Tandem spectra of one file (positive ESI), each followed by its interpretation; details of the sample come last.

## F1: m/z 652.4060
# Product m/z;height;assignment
129.1007;4.2;
135.0812;7.6;C9H11O+
184.0757;4.4;
255.2126;9.9;
273.2202;19.1;C19H29O+
274.2235;6.1;
337.1049;5.6;
383.2952;20.1;C26H39O2+
412.3230;28.9;
413.3221;14.6;
430.3318;39.6;C27H44NO3+
431.3332;12.1;
472.3446;12.5;
473.3425;4.6;
490.3578;9.3;
574.3827;6.3;
592.3854;100.0;C33H54NO8+
593.3915;32.8;
594.3957;6.1;
634.3967;4.3;
652.4072;99.4;precursor
-> C35H58NO10+; most likely C35H57NO10 as [M+H]+. No structure assigned. Class: Steroids and steroid derivatives. Retention time: 4.1 min.
Possible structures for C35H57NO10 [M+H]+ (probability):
CC(=O)OC1CC(CO)CNC12OC1CC3C4CCC5CC(OC6OC(CO)C(O)C(O)C6O)CCC5(C)C4CCC3(C)C1C2C (in silico) (15%)
none of these (85%)

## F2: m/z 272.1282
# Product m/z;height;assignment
115.0538;28.6;C9H7+
135.0436;53.1;C8H7O2+
137.0828;4.2;
143.0488;32.4;C10H7O+
159.0436;7.6;C10H7O2+
171.0439;25.2;C11H7O2+
173.0596;10.6;C11H9O2+ (*C=CC=Cc1ccc2c(c1)OCO2)
201.0545;100.0;C12H9O3+ (*C(=O)C=CC=Cc1ccc2c(c1)OCO2)
202.0579;10.5;
272.1282;13.8;precursor
-> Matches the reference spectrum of Piperyline. Formula C16H17NO3, ion [M+H]+, structure O=C(C=CC=Cc1ccc2c(c1)OCO2)N1CCCC1. Compound class: Organoheterocyclic compounds > Benzodioxoles. Retention time: 5.6 min.

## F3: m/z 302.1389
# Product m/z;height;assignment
69.0698;7.6;
84.0807;4.1;C5H10N+ tetrahydropyridinium (piperidine type)
86.0965;5.0;C5H12N+ (*N1CCCCC1)
103.0539;6.3;C8H7+
112.0754;100.0;C6H10NO+ (*C(=O)N1CCCCC1)
113.0787;8.2;
124.1118;6.6;C8H14N+
131.0483;30.9;C9H7O+
152.1068;13.1;
161.0594;14.6;C10H9O2+
189.0539;9.4;C11H9O3+ (*C1OC1C=Cc1ccc2c(c1)OCO2)
199.0392;83.4;C12H7O3+
200.0434;8.5;
284.1289;16.8;
-> [M+H]+ of C17H19NO4; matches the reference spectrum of O=C(C1OC1C=Cc1ccc2c(c1)OCO2)N1CCCCC1. Compound class: Benzodioxoles. Retention time: 5.7 min.

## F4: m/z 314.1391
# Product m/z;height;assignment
91.0544;4.5;C7H7+ benzyl/tropylium
93.0695;7.8;C7H9+
103.0522;12.3;
105.0411;5.9;
117.0337;25.0;C8H5O+
121.0646;68.5;C8H9O+ (*CCc1ccc(O)cc1)
122.0671;9.9;
145.0282;87.9;C9H5O2+
146.0331;7.6;
149.0595;28.1;C9H9O2+ (*C=Cc1ccc(O)c(OC)c1)
177.0552;100.0;C10H9O3+ feruloyl acylium
178.0582;8.2;
314.1404;4.4;precursor
-> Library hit: feruloyltyramine; C18H19NO4; [M+H]+; COc1cc(C=CC(=O)NCCc2ccc(O)cc2)ccc1O. Class: Benzenoids / Phenols. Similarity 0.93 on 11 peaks. Retention time: 4.5 min.

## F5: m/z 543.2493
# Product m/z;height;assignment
135.0439;4.1;C8H7O2+
201.0541;25.3;C12H9O3+
272.1281;100.0;C16H18NO3+
273.1316;17.9;
-> The ion is C32H35N2O6+. Class: Benzodioxoles. Retention time: 5.6 min.

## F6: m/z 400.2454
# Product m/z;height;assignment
95.0601;32.3;C5H7N2+
112.0872;34.6;C5H10N3+
113.0896;4.2;
220.1790;5.1;
238.1910;100.0;C13H24N3O+
239.1945;16.4;
-> C19H34N3O6+; most likely C19H33N3O6 as [M+H]+. No structure assigned. Retention time: 3.9 min.
Possible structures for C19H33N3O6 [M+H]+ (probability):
CCCCCCCC(=O)NCCc1cncn1C1OC(CO)C(O)C(O)C1O (in silico) (18%)
none of these (82%)

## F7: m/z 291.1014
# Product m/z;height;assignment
73.0108;4.2;C3H5S+
84.0438;45.9;C4H6NO+
102.0531;6.9;
129.0556;5.9;
130.0491;10.4;C5H8NO3+
145.0319;100.0;C6H9O2S+
146.0365;9.0;
162.0595;4.1;
-> [M+H]+ of C11H18N2O5S. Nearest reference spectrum Glutamyl-S-allylcysteine, C=CCSCC(NC(=O)CCC(N)C(=O)O)C(=O)O; the fit is partial, so an isomer is as likely. Belongs to Organic acids and derivatives > Carboxylic acids and derivatives. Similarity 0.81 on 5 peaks. Retention time: 0.6 min.

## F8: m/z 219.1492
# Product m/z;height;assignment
95.0507;5.2;
103.0541;49.1;C8H7+
110.0706;16.4;
131.0488;100.0;C9H7O+
132.0528;7.5;
-> C13H19N2O+; most likely C13H18N2O as [M+H]+. No structure assigned. Class: Cinnamic acids and derivatives. Retention time: 3.2 min.
Possible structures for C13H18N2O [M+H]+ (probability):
Cinnamoyl putrescin, NCCCCNC(=O)C=Cc1ccccc1 (16%)
none of these (84%)

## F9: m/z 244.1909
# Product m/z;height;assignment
130.1219;32.1;C7H16NO+
142.1243;9.0;
178.1582;4.3;C12H20N+
180.1742;18.6;C12H22N+
198.1854;100.0;C12H24NO+
199.1874;8.7;
-> C13H26NO3+; most likely C13H25NO3 as [M+H]+. No structure assigned. Class: Carboxylic acids and derivatives. Retention time: 3.9 min.

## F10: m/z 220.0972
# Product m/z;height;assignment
91.0541;15.1;C7H7+
103.0548;27.9;C8H7+
105.0454;9.3;
105.0697;100.0;C8H9+
107.0482;16.0;C7H7O+
117.0703;5.3;C9H9+
120.0824;11.8;
128.0592;6.6;
129.0692;15.6;C10H9+
130.0652;7.9;C9H8N+
131.0479;7.1;C9H7O+
144.0789;11.4;
146.0966;13.9;C10H12N+
156.0804;26.0;C11H10N+
157.0635;6.5;C11H9O+
174.0928;31.8;
175.0953;4.3;
215.0233;4.4;
220.0971;4.2;precursor
-> The ion is C12H14NO3+. Class: Carboxylic acids and derivatives. Retention time: 3.6 min.

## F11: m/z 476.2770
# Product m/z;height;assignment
81.0691;4.5;C6H9+
93.0693;7.3;C7H9+
95.0861;5.6;C7H11+
107.0838;8.3;
119.0849;5.2;C9H11+
135.1169;4.8;C10H15+
149.1328;7.3;C11H17+
159.1160;6.6;C12H15+
163.1477;4.1;C12H19+
184.0722;14.3;
243.2109;4.2;C18H27+
261.2239;9.5;
304.2616;8.5;
335.2584;100.0;C21H35O3+
336.2624;35.2;
337.2649;5.1;
-> The ion is C23H43NO7P+. Class: Glycerophospholipids. Retention time: 5.7 min.

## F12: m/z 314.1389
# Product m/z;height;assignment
103.0541;6.2;C8H7+
105.0393;4.4;
117.0338;15.3;C8H5O+
121.0647;58.0;C8H9O+ (*CCc1ccc(O)cc1)
122.0683;5.6;
145.0283;78.5;C9H5O2+
146.0302;4.5;
149.0596;22.5;C9H9O2+ (*C=Cc1ccc(O)c(OC)c1)
177.0544;100.0;C10H9O3+ feruloyl acylium
178.0579;13.5;
-> C18H19NO4, seen as [M+H]+. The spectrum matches feruloyltyramine, c1cc(O)c(OC)cc1C=CC(=O)NCCc1ccc(O)cc1 (MSI level 2). Belongs to Benzenoids > Phenols. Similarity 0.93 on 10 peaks. Retention time: 4.2 min.

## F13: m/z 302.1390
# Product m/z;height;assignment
86.0994;5.1;
112.0753;13.1;C6H10NO+
123.0422;9.7;
131.0464;19.8;
135.0438;100.0;C8H7O2+
136.0420;6.0;
137.0597;5.3;C8H9O2+
138.0909;16.4;C8H12NO+
139.0930;4.3;
159.0449;16.0;
161.0580;7.7;
175.0384;28.8;C10H7O3+
182.1595;4.7;
184.0770;4.2;
187.0366;14.6;
189.0497;7.8;
217.0467;13.6;
274.1454;9.6;
302.1386;7.5;precursor
-> C17H20NO4+; most likely C17H19NO4 as [M+H]+. No structure assigned. Class: Benzodioxoles. Retention time: 5.4 min.

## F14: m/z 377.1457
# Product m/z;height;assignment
172.0856;17.6;C10H10N3+
200.0802;7.0;
216.0756;9.3;
243.0878;100.0;C12H11N4O2+ (*n1c2nc(=O)[nH]c(=O)c-2nc2cc(C)c(C)cc21)
244.0915;10.2;
359.1362;6.2;
377.1458;36.7;precursor
-> Neutral formula C17H20N4O6 ([M+H]+); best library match Riboflavin, SMILES Cc1cc2nc3c(=O)[nH]c(=O)nc-3n(CC(O)C(O)C(O)CO)c2cc1C. Compound class: Organoheterocyclic compounds > Pteridines and derivatives. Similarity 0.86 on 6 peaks. Retention time: 3.3 min.

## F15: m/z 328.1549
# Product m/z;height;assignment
86.0936;13.3;
112.0721;5.2;
129.0684;32.9;
137.0436;5.1;
141.0701;6.7;C11H9+
143.0481;18.0;C10H7O+
149.0241;19.7;
157.0649;58.0;C11H9O+
158.0685;9.0;
167.0460;4.8;
169.0711;7.2;
171.0436;21.8;C11H7O2+
173.0595;14.6;C11H9O2+
174.0642;4.3;
184.0738;5.0;
185.0594;31.6;C12H9O2+
186.0650;7.1;
187.0758;68.1;C12H11O2+
188.0777;10.0;
195.0438;4.4;C13H7O2+
197.0603;4.8;
201.0531;62.9;
202.0559;4.9;
213.0542;12.9;C13H9O3+
215.0702;100.0;C13H11O3+
216.0719;9.1;
225.0548;8.3;C14H9O3+
226.0574;5.3;
243.0659;21.3;
328.1533;5.8;precursor
-> The ion is C19H22NO4+. Retention time: 5.5 min.

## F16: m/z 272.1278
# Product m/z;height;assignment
115.0534;19.3;C9H7+
135.0435;48.6;C8H7O2+
136.0489;4.9;
137.0821;5.0;
143.0490;26.9;C10H7O+
159.0434;6.1;C10H7O2+
171.0440;23.1;C11H7O2+
173.0589;9.4;C11H9O2+ (*C=CC=Cc1ccc2c(c1)OCO2)
201.0548;100.0;C12H9O3+ (*C(=O)C=CC=Cc1ccc2c(c1)OCO2)
202.0579;13.3;
272.1286;16.7;precursor
-> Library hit: Piperyline; C16H17NO3; [M+H]+; O=C(C=CC=Cc1ccc2c(c1)OCO2)N1CCCC1. Regioisomers cannot be ruled out by MS2. Belongs to Organoheterocyclic compounds > Benzodioxoles. Retention time: 5.5 min.

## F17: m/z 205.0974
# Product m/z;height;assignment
91.0546;6.9;C7H7+
115.0539;19.5;C9H7+
117.0581;14.2;
118.0647;96.9;C8H8N+ (*c1c[nH]c2ccccc12)
119.0673;6.8;
130.0647;18.7;C9H8N+ indolylmethyl (quinolinium)
132.0803;30.6;C9H10N+ (*Cc1c[nH]c2ccccc12)
142.0648;27.4;C10H8N+
143.0719;44.9;C10H9N+•
144.0799;45.8;C10H10N+
146.0594;100.0;C9H8NO+
147.0637;8.8;
155.0600;4.8;
159.0909;18.7;C10H11N2+ tryptophan immonium
170.0600;20.8;C11H8NO+
188.0706;15.5;C11H10NO2+
-> [M+H]+, C11H12N2O2, NC(Cc1c[nH]c2ccccc12)C(=O)O, Tryptophan [level 2]. Class: Organoheterocyclic compounds > Indoles and derivatives. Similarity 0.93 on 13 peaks. Retention time: 0.8 min.

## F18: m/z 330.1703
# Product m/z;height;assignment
86.0963;13.3;C5H12N+
103.0526;7.0;
110.0236;19.3;C5H4NO2+
112.0753;20.1;C6H10NO+
129.0692;7.6;C10H9+
131.0483;29.6;C9H7O+
135.0434;100.0;C8H7O2+
136.0468;14.6;
138.0897;18.1;
140.1062;11.7;C8H14NO+
149.0218;11.9;
149.0614;7.5;
151.0975;8.5;
157.0646;17.1;C11H9O+
159.0448;11.8;
160.0506;7.6;
161.0595;14.0;C10H9O2+
164.1043;6.7;
166.0866;27.3;C9H12NO2+
168.0998;9.6;
169.0653;9.0;C12H9O+
169.1095;40.9;
173.0597;8.2;C11H9O2+
185.0592;23.1;C12H9O2+
186.0627;6.9;
187.0746;12.2;C12H11O2+
197.0580;9.4;
199.0753;9.9;C13H11O2+
201.0545;9.7;C12H9O3+
213.0553;12.0;
215.0700;24.5;C13H11O3+
225.0541;9.4;
227.0703;6.6;C14H11O3+
243.0657;10.4;C14H11O4+
328.1519;7.9;
330.1717;17.5;precursor
-> C19H24NO4+; most likely C19H23NO4 as [M+H]+. No structure assigned. Class: Benzodioxoles. Retention time: 5.6 min.
Possible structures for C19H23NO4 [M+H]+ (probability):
O=C(C=CC(O)CC=Cc1ccc2c(c1)OCO2)N1CCCCC1 (in silico) (19%)
none of these (81%)

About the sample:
Source given for the study: food metagenome
MS platform: maXis
Setting: solid material, frozen
Material: Egg_omelet_or_scrambled_egg_with_meat_made_without_fat
Extract: ethanol-water (19:1)
Method: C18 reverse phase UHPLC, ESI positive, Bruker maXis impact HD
Data set: GFOP - Food - Beverage - Data set 1
Repository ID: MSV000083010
